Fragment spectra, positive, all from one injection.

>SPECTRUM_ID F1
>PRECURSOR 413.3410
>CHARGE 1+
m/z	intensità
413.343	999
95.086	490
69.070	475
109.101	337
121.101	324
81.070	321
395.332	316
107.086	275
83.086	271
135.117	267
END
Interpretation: Best ion formula, uncertain: C28H45O2+. Eluted at 7.7 min.
Peak assignments: 69.070 = C5H9+; 81.070 = C6H9+; 83.086 = C6H11+; 95.086 = C7H11+; 107.086 = C8H11+; 109.101 = C8H13+; 395.332 = C28H43O+ (H2O lost); 413.343 = precursor

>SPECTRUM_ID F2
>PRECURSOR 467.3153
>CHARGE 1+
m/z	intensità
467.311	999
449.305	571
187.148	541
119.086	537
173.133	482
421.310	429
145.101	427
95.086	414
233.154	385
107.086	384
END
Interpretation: Level 3: related to the [M+H-H2O]+ ion of Asiatic Acid, CC1CCC2(C(=O)O)CCC3(C)C(=CCC4C5(C)CC(O)C(O)C(C)(CO)C5CCC43C)C2C1C, with -H4 (-4.0313 Da). Ion formula C30H43O4+. Treat the relationship as a lead only. Eluted at 7.4 min.
Peak assignments: 95.086 = C7H11+; 107.086 = C8H11+; 119.086 = C9H11+; 187.148 = C14H19+; 421.310 = C29H41O2+ (CH2O2 lost); 449.305 = C30H41O3+ (H2O lost); 467.311 = precursor

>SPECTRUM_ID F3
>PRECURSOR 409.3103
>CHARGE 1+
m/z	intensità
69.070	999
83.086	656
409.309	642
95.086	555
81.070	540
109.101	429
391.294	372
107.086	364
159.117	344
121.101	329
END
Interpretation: Ion formula C28H41O2+; adduct and structure open. Eluted at 7.4 min.
Peak assignments: 69.070 = C5H9+; 81.070 = C6H9+; 83.086 = C6H11+; 95.086 = C7H11+; 107.086 = C8H11+; 109.101 = C8H13+; 409.309 = precursor

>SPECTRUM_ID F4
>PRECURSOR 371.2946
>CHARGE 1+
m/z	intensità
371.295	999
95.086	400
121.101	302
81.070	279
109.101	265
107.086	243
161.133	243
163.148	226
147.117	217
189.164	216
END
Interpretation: Ion formula C25H39O2+; adduct and structure open. Eluted at 7.5 min.
Peak assignments: 81.070 = C6H9+; 95.086 = C7H11+; 107.086 = C8H11+; 109.101 = C8H13+; 163.148 = C12H19+; 189.164 = C14H21+; 371.295 = precursor

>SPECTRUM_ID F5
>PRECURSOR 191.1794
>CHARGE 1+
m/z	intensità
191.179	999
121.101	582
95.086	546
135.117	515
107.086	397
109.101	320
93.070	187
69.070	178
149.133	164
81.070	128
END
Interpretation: Ion formula C14H23+; adduct and structure open. Eluted at 7.1 min.
Peak assignments: 69.070 = C5H9+; 81.070 = C6H9+; 93.070 = C7H9+ (C7H14 lost); 95.086 = C7H11+ (C7H12 lost); 107.086 = C8H11+ (C6H12 lost); 109.101 = C8H13+ (C6H10 lost); 149.133 = C11H17+ (C3H6 lost); 191.179 = precursor

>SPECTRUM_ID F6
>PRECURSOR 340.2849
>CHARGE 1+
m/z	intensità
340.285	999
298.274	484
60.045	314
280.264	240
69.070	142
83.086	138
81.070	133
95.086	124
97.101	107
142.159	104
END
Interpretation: Ion C20H38NO3+, likely [M+H]+ of C20H37NO3; structure open. Eluted at 7.3 min.
Peak assignments: 60.045 = C2H6NO+; 69.070 = C5H9+; 81.070 = C6H9+; 83.086 = C6H11+; 95.086 = C7H11+; 97.101 = C7H13+; 142.159 = C9H20N+; 280.264 = C18H34NO+ (C2H4O2 lost); 298.274 = C18H36NO2+ (C2H2O lost); 340.285 = precursor

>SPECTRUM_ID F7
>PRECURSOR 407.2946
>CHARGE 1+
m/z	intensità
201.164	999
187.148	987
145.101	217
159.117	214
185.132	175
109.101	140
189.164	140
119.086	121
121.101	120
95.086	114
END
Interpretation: Best ion formula, uncertain: C28H39O2+. Another ion of the same compound would help confirm this. Eluted at 7.3 min.
Peak assignments: 95.086 = C7H11+; 109.101 = C8H13+; 119.086 = C9H11+; 185.132 = C14H17+; 187.148 = C14H19+; 189.164 = C14H21+; 201.164 = C15H21+

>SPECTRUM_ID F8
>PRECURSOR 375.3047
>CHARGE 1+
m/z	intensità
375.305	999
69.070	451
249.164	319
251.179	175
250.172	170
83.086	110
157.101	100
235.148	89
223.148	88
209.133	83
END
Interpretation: Ion formula C28H39+; adduct and structure open. Eluted at 7.4 min.
Peak assignments: 69.070 = C5H9+; 83.086 = C6H11+; 157.101 = C12H13+; 209.133 = C16H17+; 223.148 = C17H19+; 235.148 = C18H19+; 249.164 = C19H21+; 250.172 = C19H22+•; 251.179 = C19H23+; 375.305 = precursor

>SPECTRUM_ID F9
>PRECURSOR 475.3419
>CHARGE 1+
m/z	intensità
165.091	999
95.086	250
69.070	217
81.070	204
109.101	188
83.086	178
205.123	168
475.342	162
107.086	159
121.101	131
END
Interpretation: Ion formula C29H47O5+; adduct and structure open. Class: Prenol lipids. Eluted at 7.2 min.
Peak assignments: 69.070 = C5H9+; 81.070 = C6H9+; 83.086 = C6H11+; 95.086 = C7H11+; 107.086 = C8H11+; 109.101 = C8H13+; 165.091 = C10H13O2+; 205.123 = C13H17O2+; 475.342 = precursor

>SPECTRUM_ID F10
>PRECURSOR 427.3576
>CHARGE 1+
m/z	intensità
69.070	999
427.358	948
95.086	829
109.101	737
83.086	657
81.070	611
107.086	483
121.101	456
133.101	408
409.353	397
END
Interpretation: Ion formula C29H47O2+; adduct and structure open. Class: Steroids and steroid derivatives. Eluted at 7.7 min.
Possible structures for C29H46O2 [M+H]+ (probability): 0.07 CCC(CCC(C)C1CCC2(C)C1CCC1C2CC(=O)C2=CC(=O)CCC21C)C(C)C; 0.06 CCC(CCC(C)C1CCC2C3=CC(=O)C4CC(=O)CCC4(C)C3CCC21C)C(C)C (in silico); 0.87 something else
Peak assignments: 69.070 = C5H9+; 81.070 = C6H9+; 83.086 = C6H11+; 95.086 = C7H11+; 107.086 = C8H11+; 109.101 = C8H13+; 427.358 = precursor

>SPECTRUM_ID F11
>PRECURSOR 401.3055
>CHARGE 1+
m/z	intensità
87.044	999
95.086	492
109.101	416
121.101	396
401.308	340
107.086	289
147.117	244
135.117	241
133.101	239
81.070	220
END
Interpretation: Best ion formula, uncertain: C26H41O3+. Eluted at 7.2 min.
Peak assignments: 81.070 = C6H9+; 87.044 = C4H7O2+; 95.086 = C7H11+; 107.086 = C8H11+; 109.101 = C8H13+; 401.308 = precursor

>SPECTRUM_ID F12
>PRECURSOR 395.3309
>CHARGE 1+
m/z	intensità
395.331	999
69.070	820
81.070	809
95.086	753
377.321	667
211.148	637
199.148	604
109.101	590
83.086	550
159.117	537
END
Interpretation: Ion formula C28H43O+; adduct and structure open. Eluted at 7.3 min.
Possible structures (probability): 0.11 Cerevisterol, CC(C)C(C)C=CC(C)C1CCC2C3=CC(O)C4(O)CC(O)CCC4(C)C3CCC21C as [M+H-2H2O]+; 0.10 CC(C)=C(C)C=CC(C)C1CCC2C3=CC=C4CC(O)CCC4(C)C3CCC21C as [M+H]+; 0.08 CC(C)=C(C)C=CC(C)C1CCC2C3=CC=C4CCCC(O)C4(C)C3CCC21C as [M+H]+; 0.71 something else
Peak assignments: 69.070 = C5H9+; 81.070 = C6H9+; 83.086 = C6H11+; 95.086 = C7H11+; 109.101 = C8H13+; 199.148 = C15H19+; 211.148 = C16H19+; 377.321 = C28H41+ (H2O lost); 395.331 = precursor

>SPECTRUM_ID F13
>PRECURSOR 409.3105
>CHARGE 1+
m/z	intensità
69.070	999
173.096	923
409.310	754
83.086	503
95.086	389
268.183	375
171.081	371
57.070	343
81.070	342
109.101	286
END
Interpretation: Best ion formula, uncertain: C28H41O2+. Eluted at 7.8 min.
Peak assignments: 57.070 = C4H9+; 69.070 = C5H9+; 81.070 = C6H9+; 83.086 = C6H11+; 95.086 = C7H11+; 109.101 = C8H13+; 171.081 = C12H11O+; 173.096 = C12H13O+; 268.183 = C19H24O+•; 409.310 = precursor

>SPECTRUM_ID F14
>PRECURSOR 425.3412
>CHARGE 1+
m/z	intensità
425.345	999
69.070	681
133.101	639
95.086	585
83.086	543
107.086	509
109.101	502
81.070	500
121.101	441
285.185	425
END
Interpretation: No confident match or formula. Eluted at 7.3 min.

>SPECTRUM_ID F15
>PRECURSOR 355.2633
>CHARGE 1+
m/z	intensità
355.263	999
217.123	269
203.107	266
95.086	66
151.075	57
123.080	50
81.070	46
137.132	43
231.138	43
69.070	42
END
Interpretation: Ion formula C24H35O2+; adduct and structure open. Eluted at 7.6 min.
Peak assignments: 69.070 = C5H9+; 81.070 = C6H9+; 95.086 = C7H11+; 123.080 = C8H11O+; 137.132 = C10H17+; 151.075 = C9H11O2+; 203.107 = C13H15O2+; 217.123 = C14H17O2+; 231.138 = C15H19O2+; 355.263 = precursor

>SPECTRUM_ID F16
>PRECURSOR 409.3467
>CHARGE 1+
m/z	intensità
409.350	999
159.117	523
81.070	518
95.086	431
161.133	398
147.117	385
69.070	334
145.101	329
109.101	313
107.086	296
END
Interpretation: Unknown. Eluted at 7.2 min.

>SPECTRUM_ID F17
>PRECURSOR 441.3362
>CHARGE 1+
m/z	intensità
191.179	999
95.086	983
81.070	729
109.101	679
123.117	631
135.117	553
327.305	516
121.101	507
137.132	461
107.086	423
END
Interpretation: Ion formula C29H45O3+; adduct and structure open. Eluted at 7.3 min.
Peak assignments: 81.070 = C6H9+; 95.086 = C7H11+; 107.086 = C8H11+; 109.101 = C8H13+; 137.132 = C10H17+; 191.179 = C14H23+; 327.305 = C24H39+

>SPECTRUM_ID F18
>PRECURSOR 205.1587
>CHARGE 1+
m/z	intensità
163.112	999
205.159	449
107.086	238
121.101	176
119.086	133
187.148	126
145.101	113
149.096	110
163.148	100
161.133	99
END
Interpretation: Ion formula C14H21O+; adduct and structure open. Eluted at 7.3 min.
Peak assignments: 107.086 = C8H11+ (C6H10O lost); 119.086 = C9H11+ (C5H10O lost); 149.096 = C10H13O+ (C4H8 lost); 163.112 = C11H15O+ (C3H6 lost); 163.148 = C12H19+ (C2H2O lost); 187.148 = C14H19+ (H2O lost); 205.159 = precursor

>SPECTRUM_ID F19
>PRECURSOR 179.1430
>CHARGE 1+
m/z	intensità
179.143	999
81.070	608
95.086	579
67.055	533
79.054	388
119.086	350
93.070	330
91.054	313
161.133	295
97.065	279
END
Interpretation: Ion formula C12H19O+; adduct and structure open. Eluted at 7.5 min.
Peak assignments: 67.055 = C5H7+; 79.054 = C6H7+; 81.070 = C6H9+ (C6H10O lost); 91.054 = C7H7+ (C5H12O lost); 93.070 = C7H9+ (C5H10O lost); 95.086 = C7H11+ (C5H8O lost); 97.065 = C6H9O+ (C6H10 lost); 119.086 = C9H11+ (C3H8O lost); 179.143 = precursor

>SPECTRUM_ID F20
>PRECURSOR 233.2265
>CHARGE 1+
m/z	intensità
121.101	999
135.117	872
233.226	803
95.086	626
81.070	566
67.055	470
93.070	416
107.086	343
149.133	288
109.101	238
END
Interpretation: Ion formula C17H29+; adduct and structure open. Eluted at 7.2 min.
Peak assignments: 67.055 = C5H7+; 81.070 = C6H9+; 93.070 = C7H9+; 95.086 = C7H11+; 107.086 = C8H11+; 109.101 = C8H13+; 149.133 = C11H17+ (C6H12 lost); 233.226 = precursor

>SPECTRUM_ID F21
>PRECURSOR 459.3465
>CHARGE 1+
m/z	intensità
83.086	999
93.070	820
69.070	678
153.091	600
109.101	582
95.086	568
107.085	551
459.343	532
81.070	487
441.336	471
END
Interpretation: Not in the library, but it fragments like Ergosterol peroxide (CC(C)C(C)C=CC(C)C1CCC2C1(C)CCC1C23C=CC2(CC(O)CCC12C)OO3) offset by +30.0106 = +CH2O. That gives C29H46O4 ([M+H]+). The formula is firmer than the structure. Eluted at 7.4 min.
Peak assignments: 69.070 = C5H9+; 81.070 = C6H9+; 83.086 = C6H11+; 93.070 = C7H9+; 95.086 = C7H11+; 107.085 = C8H11+; 109.101 = C8H13+; 441.336 = C29H45O3+ (H2O lost); 459.343 = precursor

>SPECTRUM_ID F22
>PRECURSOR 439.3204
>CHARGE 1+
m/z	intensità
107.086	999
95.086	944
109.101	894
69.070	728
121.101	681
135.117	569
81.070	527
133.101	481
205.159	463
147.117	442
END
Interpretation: Ion formula C29H43O3+; adduct and structure open. Eluted at 7.4 min.
Peak assignments: 69.070 = C5H9+; 81.070 = C6H9+; 95.086 = C7H11+; 107.086 = C8H11+; 109.101 = C8H13+; 205.159 = C14H21O+

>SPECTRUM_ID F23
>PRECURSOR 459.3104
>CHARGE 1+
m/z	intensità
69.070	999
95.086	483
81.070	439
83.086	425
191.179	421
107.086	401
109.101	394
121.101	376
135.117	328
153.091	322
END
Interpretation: Ion formula C28H43O5+; adduct and structure open. Eluted at 7.3 min.
Peak assignments: 69.070 = C5H9+; 81.070 = C6H9+; 83.086 = C6H11+; 95.086 = C7H11+; 107.086 = C8H11+; 109.101 = C8H13+; 153.091 = C9H13O2+; 191.179 = C14H23+

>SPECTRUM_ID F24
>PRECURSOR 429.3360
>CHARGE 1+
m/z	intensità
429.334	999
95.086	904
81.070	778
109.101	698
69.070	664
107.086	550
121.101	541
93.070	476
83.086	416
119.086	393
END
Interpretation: Ion formula C28H45O3+; adduct and structure open. Eluted at 7.3 min.
Possible structures for C28H44O3 [M+H]+ (probability): 0.33 Ergosterol peroxide, CC(C)C(C)C=CC(C)C1CCC2C1(C)CCC1C23C=CC2(CC(O)CCC12C)OO3; 0.67 something else
Peak assignments: 69.070 = C5H9+; 81.070 = C6H9+; 83.086 = C6H11+; 93.070 = C7H9+; 95.086 = C7H11+; 107.086 = C8H11+; 109.101 = C8H13+; 119.086 = C9H11+; 429.334 = precursor

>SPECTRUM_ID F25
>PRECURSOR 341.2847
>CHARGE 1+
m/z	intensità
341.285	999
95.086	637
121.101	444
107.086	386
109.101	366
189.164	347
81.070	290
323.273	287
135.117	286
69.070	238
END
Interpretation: Ion formula C24H37O+; adduct and structure open. Eluted at 7.2 min.
Peak assignments: 69.070 = C5H9+; 81.070 = C6H9+; 95.086 = C7H11+; 107.086 = C8H11+; 109.101 = C8H13+; 189.164 = C14H21+; 323.273 = C24H35+ (H2O lost); 341.285 = precursor

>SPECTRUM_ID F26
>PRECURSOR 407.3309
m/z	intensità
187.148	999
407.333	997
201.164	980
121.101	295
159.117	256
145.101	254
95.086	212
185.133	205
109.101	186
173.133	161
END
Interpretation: Unknown. Eluted at 7.3 min.

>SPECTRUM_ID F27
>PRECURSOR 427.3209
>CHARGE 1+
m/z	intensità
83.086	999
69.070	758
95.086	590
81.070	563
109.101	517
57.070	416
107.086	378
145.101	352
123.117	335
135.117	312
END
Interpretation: Ion formula C28H43O3+; adduct and structure open. Class: Steroids and steroid derivatives. Eluted at 7.8 min.
Peak assignments: 57.070 = C4H9+; 69.070 = C5H9+; 81.070 = C6H9+; 83.086 = C6H11+; 95.086 = C7H11+; 107.086 = C8H11+; 109.101 = C8H13+

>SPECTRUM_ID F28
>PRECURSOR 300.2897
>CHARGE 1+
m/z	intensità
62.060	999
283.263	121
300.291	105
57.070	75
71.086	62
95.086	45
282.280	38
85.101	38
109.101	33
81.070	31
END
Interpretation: Level 2: Palmitoylethanolamide | C18H37NO2 | [M+H]+ | C(CCCCCCCCCC)CCCCC(=O)NCCO The spectrum does not place double bonds or branches. Eluted at 7.3 min.
Peak assignments: 57.070 = C4H9+; 62.060 = C2H8NO+; 71.086 = C5H11+; 81.070 = C6H9+; 85.101 = C6H13+; 95.086 = C7H11+; 109.101 = C8H13+; 282.280 = C18H36NO+ (H2O lost); 283.263 = C18H35O2+ (NH3 lost); 300.291 = precursor

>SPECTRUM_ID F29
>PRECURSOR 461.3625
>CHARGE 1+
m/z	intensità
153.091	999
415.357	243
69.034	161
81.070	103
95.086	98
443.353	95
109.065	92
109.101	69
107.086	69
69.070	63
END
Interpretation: Ion formula C29H49O4+; adduct and structure open. Eluted at 7.8 min.
Peak assignments: 69.034 = C4H5O+; 69.070 = C5H9+; 81.070 = C6H9+; 95.086 = C7H11+; 107.086 = C8H11+; 109.065 = C7H9O+; 109.101 = C8H13+; 153.091 = C9H13O2+; 415.357 = C28H47O2+ (CH2O2 lost); 443.353 = C29H47O3+ (H2O lost)

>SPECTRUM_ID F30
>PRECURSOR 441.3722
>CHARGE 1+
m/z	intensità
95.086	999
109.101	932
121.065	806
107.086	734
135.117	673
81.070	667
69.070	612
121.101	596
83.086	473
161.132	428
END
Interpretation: Ion C30H49O2+, likely [M+H]+ of C30H48O2; structure open. Eluted at 7.1 min.
Possible structures for C30H48O2 [M+H]+ (probability): 0.08 allobetulone, CC1(C)CCC23CCC4(C)C(CCC5C6(C)CCC(=O)C(C)(C)C6CCC54C)C2C1OC3; 0.06 Canophyllal, CC1C(=O)CCC2C1(C)CCC1C2(C)CCC2(C)C3CC(C)(C)CCC3(C=O)CCC12C; 0.86 something else
Peak assignments: 69.070 = C5H9+; 81.070 = C6H9+; 83.086 = C6H11+; 95.086 = C7H11+; 107.086 = C8H11+; 109.101 = C8H13+; 121.065 = C8H9O+

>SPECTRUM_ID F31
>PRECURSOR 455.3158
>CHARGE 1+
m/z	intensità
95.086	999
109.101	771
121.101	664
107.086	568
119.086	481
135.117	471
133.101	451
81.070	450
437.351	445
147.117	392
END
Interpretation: Ion formula C29H43O4+; adduct and structure open. Eluted at 7.1 min.
Peak assignments: 81.070 = C6H9+; 95.086 = C7H11+; 107.086 = C8H11+; 109.101 = C8H13+; 119.086 = C9H11+

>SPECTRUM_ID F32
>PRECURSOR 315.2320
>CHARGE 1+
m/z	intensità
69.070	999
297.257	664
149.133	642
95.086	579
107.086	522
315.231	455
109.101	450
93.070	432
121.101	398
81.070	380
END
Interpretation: Ion formula C21H31O2+; adduct and structure open. Eluted at 7.5 min.
Peak assignments: 69.070 = C5H9+; 81.070 = C6H9+; 93.070 = C7H9+; 95.086 = C7H11+; 107.086 = C8H11+; 109.101 = C8H13+; 149.133 = C11H17+; 315.231 = precursor

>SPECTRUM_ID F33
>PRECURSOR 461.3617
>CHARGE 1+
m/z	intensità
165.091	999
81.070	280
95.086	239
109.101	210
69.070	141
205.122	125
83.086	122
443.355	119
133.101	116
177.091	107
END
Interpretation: Ion formula C29H49O4+; adduct and structure open. Eluted at 7.1 min.
Peak assignments: 69.070 = C5H9+; 81.070 = C6H9+; 83.086 = C6H11+; 95.086 = C7H11+; 109.101 = C8H13+; 165.091 = C10H13O2+; 177.091 = C11H13O2+; 205.122 = C13H17O2+

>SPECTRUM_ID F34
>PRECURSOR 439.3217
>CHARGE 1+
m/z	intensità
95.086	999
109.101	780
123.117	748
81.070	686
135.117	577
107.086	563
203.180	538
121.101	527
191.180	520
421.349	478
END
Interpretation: Ion formula C29H43O3+; adduct and structure open. Eluted at 7.8 min.
Peak assignments: 81.070 = C6H9+; 95.086 = C7H11+; 107.086 = C8H11+; 109.101 = C8H13+; 191.180 = C14H23+; 203.180 = C15H23+

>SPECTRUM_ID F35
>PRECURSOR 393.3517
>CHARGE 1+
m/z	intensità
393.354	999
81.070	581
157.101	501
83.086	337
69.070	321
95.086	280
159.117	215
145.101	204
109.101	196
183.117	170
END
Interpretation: Not annotated. Eluted at 7.4 min.

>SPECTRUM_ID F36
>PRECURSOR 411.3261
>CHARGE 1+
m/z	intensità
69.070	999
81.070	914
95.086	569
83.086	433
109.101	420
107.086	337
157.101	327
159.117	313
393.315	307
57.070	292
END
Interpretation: Ion formula C28H43O2+; adduct and structure open. Eluted at 7.8 min.
Peak assignments: 57.070 = C4H9+; 69.070 = C5H9+; 81.070 = C6H9+; 83.086 = C6H11+; 95.086 = C7H11+; 107.086 = C8H11+; 109.101 = C8H13+; 157.101 = C12H13+; 393.315 = C28H41O+ (H2O lost)

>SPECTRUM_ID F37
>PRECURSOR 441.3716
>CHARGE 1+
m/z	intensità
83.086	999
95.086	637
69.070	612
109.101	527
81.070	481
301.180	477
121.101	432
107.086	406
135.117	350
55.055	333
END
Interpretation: Ion formula C30H49O2+; adduct and structure open. Class: Prenol lipids. Eluted at 7.6 min.
Possible structures for C30H48O2 [M+H]+ (probability): 0.08 allobetulone, CC1(C)CCC23CCC4(C)C(CCC5C6(C)CCC(=O)C(C)(C)C6CCC54C)C2C1OC3; 0.04 Betulinaldehyde, C=C(C)C1CCC2(C=O)CCC3(C)C(CCC4C5(C)CCC(O)C(C)(C)C5CCC43C)C12; 0.04 CC1(C)CCC23CCC4(C)C(CCC5C6(C)C(=O)CCC(C)(C)C6CCC54C)C2C1OC3; 0.03 C=C(C=O)C1CCC2(C)CCC3(C)C(CCC4C5(C)CCC(O)C(C)(C)C5CCC43C)C12; 0.81 something else
Peak assignments: 55.055 = C4H7+; 69.070 = C5H9+; 81.070 = C6H9+; 83.086 = C6H11+; 95.086 = C7H11+; 107.086 = C8H11+; 109.101 = C8H13+

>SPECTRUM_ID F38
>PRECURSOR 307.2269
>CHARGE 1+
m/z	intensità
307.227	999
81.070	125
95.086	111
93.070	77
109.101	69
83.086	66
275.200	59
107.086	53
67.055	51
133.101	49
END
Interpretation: Ion formula C19H31O3+; adduct and structure open. Eluted at 7.0 min.
Peak assignments: 67.055 = C5H7+; 81.070 = C6H9+; 83.086 = C6H11+; 93.070 = C7H9+; 95.086 = C7H11+; 107.086 = C8H11+; 109.101 = C8H13+; 275.200 = C18H27O2+ (CH4O lost); 307.227 = precursor

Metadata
Source given for the study: environmental samples
Instrument: Q Exactive
Sample: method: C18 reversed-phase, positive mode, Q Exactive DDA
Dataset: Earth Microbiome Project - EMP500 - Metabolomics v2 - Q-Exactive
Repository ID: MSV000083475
